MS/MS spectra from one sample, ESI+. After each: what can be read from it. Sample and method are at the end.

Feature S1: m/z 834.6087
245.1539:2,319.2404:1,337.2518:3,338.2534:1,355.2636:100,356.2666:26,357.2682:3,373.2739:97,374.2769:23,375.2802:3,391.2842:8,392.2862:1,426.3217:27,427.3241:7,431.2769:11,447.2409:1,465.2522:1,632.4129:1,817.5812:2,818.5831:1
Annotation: The ion is C48H84NO10+. Likely class: Steroids and steroid derivatives. Elutes at 7.1 min.
Peaks: 355.2636 C24H35O2+; 373.2739 C24H37O3+; 391.2842 C24H39O4+; 426.3217 C24H44NO5+; 431.2769 C26H39O5+

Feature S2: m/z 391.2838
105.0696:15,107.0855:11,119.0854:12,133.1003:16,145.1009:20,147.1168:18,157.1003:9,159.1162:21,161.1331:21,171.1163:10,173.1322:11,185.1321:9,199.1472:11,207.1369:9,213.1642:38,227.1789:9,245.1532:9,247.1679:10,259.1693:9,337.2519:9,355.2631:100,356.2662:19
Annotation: The ion is C24H39O4+. Likely class: Steroids and steroid derivatives. Elutes at 7.1 min.
Peaks: 105.0696 C8H9+; 107.0855 C8H11+; 119.0854 C9H11+; 133.1003 C10H13+; 145.1009 C11H13+; 147.1168 C11H15+; 157.1003 C12H13+; 159.1162 C12H15+; 171.1163 C13H15+; 173.1322 C13H17+; 185.1321 C14H17+; 199.1472 C15H19+; 207.1369 C13H19O2+; 213.1642 C16H21+; 227.1789 C17H23+; 245.1532 C16H21O2+; 247.1679 C16H23O2+; 259.1693 C17H23O2+; 337.2519 C24H33O+ loss of 3 H2O; 355.2631 C24H35O2+ loss of 2 H2O

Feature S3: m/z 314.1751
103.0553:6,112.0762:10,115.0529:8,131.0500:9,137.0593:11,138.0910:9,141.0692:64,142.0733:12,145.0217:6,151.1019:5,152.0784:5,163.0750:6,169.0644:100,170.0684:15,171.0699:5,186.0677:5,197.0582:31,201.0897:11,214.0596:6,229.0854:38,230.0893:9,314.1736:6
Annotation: The ion is C19H24NO3+. Likely class: Phenols. Elutes at 7.2 min.
Peaks: 112.0762 C6H10NO+; 115.0529 C9H7+; 137.0593 C8H9O2+; 138.0910 C8H12NO+; 141.0692 C11H9+; 163.0750 C10H11O2+; 169.0644 C12H9O+; 197.0582 C13H9O2+; 201.0897 C13H13O2+; 229.0854 C14H13O3+ loss of C5H11N; 314.1736 C19H24NO3+ precursor

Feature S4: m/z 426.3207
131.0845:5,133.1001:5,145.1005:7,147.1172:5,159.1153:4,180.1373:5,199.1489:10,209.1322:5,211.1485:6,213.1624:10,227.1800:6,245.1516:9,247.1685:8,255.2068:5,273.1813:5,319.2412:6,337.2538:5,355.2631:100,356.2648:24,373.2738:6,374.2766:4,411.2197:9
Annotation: C24H40O5, [M+NH4]+: cholic acid or an isomer (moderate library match). CC(CCC(=O)O)C1CCC2C3C(O)CC4CC(O)CCC4(C)C3CC(O)C12C. Elutes at 7.2 min.
Peaks: 131.0845 C10H11+; 133.1001 C10H13+; 145.1005 C11H13+; 147.1172 C11H15+; 209.1322 C16H17+; 211.1485 C16H19+; 213.1624 C16H21+; 227.1800 C17H23+; 355.2631 C24H35O2+ loss of H9NO3

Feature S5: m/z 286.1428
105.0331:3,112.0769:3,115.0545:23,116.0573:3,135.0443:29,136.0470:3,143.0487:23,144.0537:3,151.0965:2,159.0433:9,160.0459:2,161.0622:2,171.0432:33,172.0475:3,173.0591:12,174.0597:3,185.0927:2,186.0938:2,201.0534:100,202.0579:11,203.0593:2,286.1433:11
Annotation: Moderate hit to Piperine, O=C(C=CC=Cc1ccc2c(c1)OCO2)N1CCCCC1; C17H19NO3 as [M+H]+. The formula is firmer than the structure. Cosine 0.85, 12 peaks. Elutes at 7.6 min.
Peaks: 105.0331 C7H5O+; 115.0545 C9H7+; 135.0443 C8H7O2+; 143.0487 C10H7O+; 159.0433 C10H7O2+; 171.0432 C11H7O2+; 173.0591 C11H9O2+; 201.0534 C12H9O3+ loss of C5H11N; 286.1433 C17H20NO3+ precursor

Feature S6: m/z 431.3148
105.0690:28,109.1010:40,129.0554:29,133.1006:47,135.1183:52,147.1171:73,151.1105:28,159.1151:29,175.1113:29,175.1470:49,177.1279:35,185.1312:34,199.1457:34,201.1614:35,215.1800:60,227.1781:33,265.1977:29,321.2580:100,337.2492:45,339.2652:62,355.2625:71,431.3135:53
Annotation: The ion is C27H43O4+. Likely class: Steroids and steroid derivatives. Elutes at 7.7 min.
Chance of each structure for C27H46O6 [M+H-2H2O]+: 0.07 CC(CCC(=O)OCC(O)CO)C1CCC2C3CCC4CC(O)CCC4(C)C3CC(O)C12C (in silico); 0.04 CC(CCC(=O)OCC(O)CO)C1CCC2C3C(O)CC4CC(O)CCC4(C)C3CCC12C (in silico); 0.89 none of these
Peaks: 105.0690 C8H9+; 109.1010 C8H13+; 133.1006 C10H13+; 147.1171 C11H15+; 151.1105 C10H15O+; 175.1113 C12H15O+; 175.1470 C13H19+; 177.1279 C12H17O+; 185.1312 C14H17+; 215.1800 C16H23+; 227.1781 C17H23+; 321.2580 C24H33+; 355.2625 C24H35O2+ loss of C3H8O2; 431.3135 C27H43O4+ precursor

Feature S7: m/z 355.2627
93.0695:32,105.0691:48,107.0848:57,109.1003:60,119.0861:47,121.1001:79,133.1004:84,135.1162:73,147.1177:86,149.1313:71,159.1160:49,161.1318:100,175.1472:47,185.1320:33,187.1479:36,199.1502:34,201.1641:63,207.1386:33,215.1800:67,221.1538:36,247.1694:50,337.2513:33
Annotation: The ion is C24H35O2+. Likely class: Steroids and steroid derivatives. Possibly formed in the source. Elutes at 7.7 min.
Peaks: 93.0695 C7H9+; 105.0691 C8H9+; 107.0848 C8H11+; 109.1003 C8H13+; 119.0861 C9H11+; 121.1001 C9H13+; 133.1004 C10H13+; 135.1162 C10H15+; 149.1313 C11H17+; 159.1160 C12H15+; 161.1318 C12H17+; 175.1472 C13H19+; 185.1320 C14H17+; 187.1479 C14H19+; 201.1641 C15H21+; 207.1386 C13H19O2+; 215.1800 C16H23+; 221.1538 C14H21O2+; 247.1694 C16H23O2+; 337.2513 C24H33O+ loss of H2O

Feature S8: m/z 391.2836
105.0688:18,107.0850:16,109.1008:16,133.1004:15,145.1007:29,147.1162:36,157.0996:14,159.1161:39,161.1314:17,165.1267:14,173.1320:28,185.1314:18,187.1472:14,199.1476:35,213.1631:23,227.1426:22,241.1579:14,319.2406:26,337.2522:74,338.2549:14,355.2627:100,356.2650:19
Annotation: The ion is C24H39O4+. Likely class: Steroids and steroid derivatives. Possibly formed in the source. Elutes at 7.7 min.
Peaks: 105.0688 C8H9+; 107.0850 C8H11+; 109.1008 C8H13+; 133.1004 C10H13+; 145.1007 C11H13+; 147.1162 C11H15+; 159.1161 C12H15+; 161.1314 C12H17+; 165.1267 C11H17O+; 173.1320 C13H17+; 185.1314 C14H17+; 187.1472 C14H19+; 199.1476 C15H19+; 213.1631 C16H21+; 319.2406 C24H31+ loss of H8O4; 337.2522 C24H33O+ loss of 3 H2O; 355.2627 C24H35O2+ loss of 2 H2O

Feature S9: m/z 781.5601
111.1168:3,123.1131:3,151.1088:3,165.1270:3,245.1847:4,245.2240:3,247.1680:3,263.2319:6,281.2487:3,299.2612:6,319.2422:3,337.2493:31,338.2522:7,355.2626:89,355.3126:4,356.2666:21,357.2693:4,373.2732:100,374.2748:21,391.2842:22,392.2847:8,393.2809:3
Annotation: The ion is C48H77O8+. Likely class: Steroids and steroid derivatives. Elutes at 7.7 min.
Peaks: 355.2626 C24H35O2+; 373.2732 C24H37O3+; 391.2842 C24H39O4+

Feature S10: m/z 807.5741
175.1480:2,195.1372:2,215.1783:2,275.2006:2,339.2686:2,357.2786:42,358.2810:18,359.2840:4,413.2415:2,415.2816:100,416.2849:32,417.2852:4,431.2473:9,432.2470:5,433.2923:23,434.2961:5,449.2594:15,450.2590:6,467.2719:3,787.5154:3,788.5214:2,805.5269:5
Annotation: The ion is C48H80NaO8+. Likely class: Steroids and steroid derivatives. Elutes at 8.3 min.
Peaks: 357.2786 C24H37O2+

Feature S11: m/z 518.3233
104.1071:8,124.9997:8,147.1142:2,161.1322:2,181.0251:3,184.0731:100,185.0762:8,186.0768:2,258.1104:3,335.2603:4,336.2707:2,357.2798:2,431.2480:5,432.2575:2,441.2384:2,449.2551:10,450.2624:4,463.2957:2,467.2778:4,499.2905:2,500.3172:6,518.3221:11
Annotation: Lipid: LPC 18:3 (C26H48NO7P, [M+H]+). The chain is known only by its carbons and double bonds. Elutes at 8.3 min.
Peaks: 104.1071 C5H14NO+; 124.9997 C2H6O4P+; 184.0731 C5H15NO4P+; 518.3221 C26H49NO7P+ precursor

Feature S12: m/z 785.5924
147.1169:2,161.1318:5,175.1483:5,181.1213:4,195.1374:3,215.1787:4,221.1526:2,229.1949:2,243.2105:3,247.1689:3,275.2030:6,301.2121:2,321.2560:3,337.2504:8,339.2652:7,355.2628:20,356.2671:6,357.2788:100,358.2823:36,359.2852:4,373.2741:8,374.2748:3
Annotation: The ion is C48H81O8+. Likely class: Steroids and steroid derivatives. Elutes at 8.4 min.
Chance of each structure for C24H40O4 [2M+H]+: 0.30 Deoxycholic acid, CC(CCC(=O)O)C1CCC2C3CCC4CC(O)CCC4(C)C3CC(O)C12C; 0.13 ChenoDeoxyCholic acid, CC(CCC(=O)O)C1CCC2C3C(O)CC4CC(O)CCC4(C)C3CCC12C; 0.05 Hyodeoxycholic acid, CC(CCC(=O)O)C1CCC2C3CC(O)C4CC(O)CCC4(C)C3CCC12C; 0.04 CC(CCC(=O)O)C1CCC2C3CCC4CC(O)CCC4(C)C3C(O)CC12C; 0.03 1beta,3alpha-Dihydroxy-5beta-cholan-24-oic Acid, CC(CCC(=O)O)C1CCC2C3CCC4CC(O)CC(O)C4(C)C3CCC12C; 0.45 none of these
Peaks: 161.1318 C12H17+; 175.1483 C13H19+; 215.1787 C16H23+; 337.2504 C24H33O+; 355.2628 C24H35O2+; 357.2788 C24H37O2+; 373.2741 C24H37O3+

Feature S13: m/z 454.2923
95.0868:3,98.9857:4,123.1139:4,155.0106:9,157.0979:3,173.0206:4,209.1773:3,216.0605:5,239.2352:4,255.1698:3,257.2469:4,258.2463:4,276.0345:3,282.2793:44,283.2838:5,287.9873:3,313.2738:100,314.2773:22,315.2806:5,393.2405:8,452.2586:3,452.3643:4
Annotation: lysophosphatidylethanolamine; LPE 16:0; C21H44NO7P; [M+H]+. Branching and the place of the chain on the backbone are not determined. Elutes at 9.0 min.
Peaks: 155.0106 C3H8O5P+; 257.2469 C16H33O2+; 282.2793 C18H36NO+; 313.2738 C19H37O3+; 393.2405 C19H38O6P+ loss of C2H7NO

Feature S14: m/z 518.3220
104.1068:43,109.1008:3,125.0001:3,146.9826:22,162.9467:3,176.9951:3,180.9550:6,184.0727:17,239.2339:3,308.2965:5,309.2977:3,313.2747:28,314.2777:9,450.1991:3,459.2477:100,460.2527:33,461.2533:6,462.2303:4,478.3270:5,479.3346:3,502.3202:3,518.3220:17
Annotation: Lipid LPC 16:0 (C24H50NO7P, [M+Na]+); chains and positions are not fixed. Elutes at 9.1 min.
Peaks: 104.1068 C5H14NO+; 313.2747 C19H37O3+; 459.2477 C21H41NaO7P+ loss of C3H9N; 518.3220 C24H50NNaO7P+ precursor

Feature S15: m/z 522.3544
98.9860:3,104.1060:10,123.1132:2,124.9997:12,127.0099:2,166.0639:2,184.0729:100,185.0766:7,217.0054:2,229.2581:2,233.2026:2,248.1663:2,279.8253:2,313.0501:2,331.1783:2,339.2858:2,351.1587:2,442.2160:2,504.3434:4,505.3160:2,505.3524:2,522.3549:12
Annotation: [M+H]+ of LPC 18:1, C26H52NO7P (rule-based lipid annotation). Double-bond position and branching are not determined. Elutes at 9.3 min.
Peaks: 104.1060 C5H14NO+; 124.9997 C2H6O4P+; 184.0729 C5H15NO4P+; 522.3549 C26H53NO7P+ precursor

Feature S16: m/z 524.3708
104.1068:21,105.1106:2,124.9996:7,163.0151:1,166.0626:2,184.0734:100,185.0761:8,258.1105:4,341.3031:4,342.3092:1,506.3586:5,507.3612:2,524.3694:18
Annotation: lysophosphatidylcholine; LPC 18:0; C26H54NO7P; [M+H]+. Elutes at 10.1 min.
Peaks: 104.1068 C5H14NO+; 124.9996 C2H6O4P+; 184.0734 C5H15NO4P+; 341.3031 C21H41O3+; 506.3586 C26H53NO6P+ loss of H2O; 524.3694 C26H55NO7P+ precursor

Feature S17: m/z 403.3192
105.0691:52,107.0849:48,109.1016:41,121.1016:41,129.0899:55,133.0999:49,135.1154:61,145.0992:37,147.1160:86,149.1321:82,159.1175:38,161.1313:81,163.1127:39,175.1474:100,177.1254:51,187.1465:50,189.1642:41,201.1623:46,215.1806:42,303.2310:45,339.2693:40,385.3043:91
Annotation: The ion is C26H43O3+. Likely class: Steroids and steroid derivatives. Elutes at 10.3 min.
Peaks: 105.0691 C8H9+; 107.0849 C8H11+; 109.1016 C8H13+; 121.1016 C9H13+; 129.0899 C7H13O2+; 133.0999 C10H13+; 147.1160 C11H15+; 149.1321 C11H17+; 161.1313 C12H17+; 175.1474 C13H19+; 189.1642 C14H21+; 201.1623 C15H21+; 303.2310 C20H31O2+

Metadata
Organisms in the study include: Homo sapiens, Rattus norvegicus
Instrument: maXis
Preparation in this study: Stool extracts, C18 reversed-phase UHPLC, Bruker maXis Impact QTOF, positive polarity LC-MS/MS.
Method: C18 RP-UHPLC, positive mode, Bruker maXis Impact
Material: stool
Study: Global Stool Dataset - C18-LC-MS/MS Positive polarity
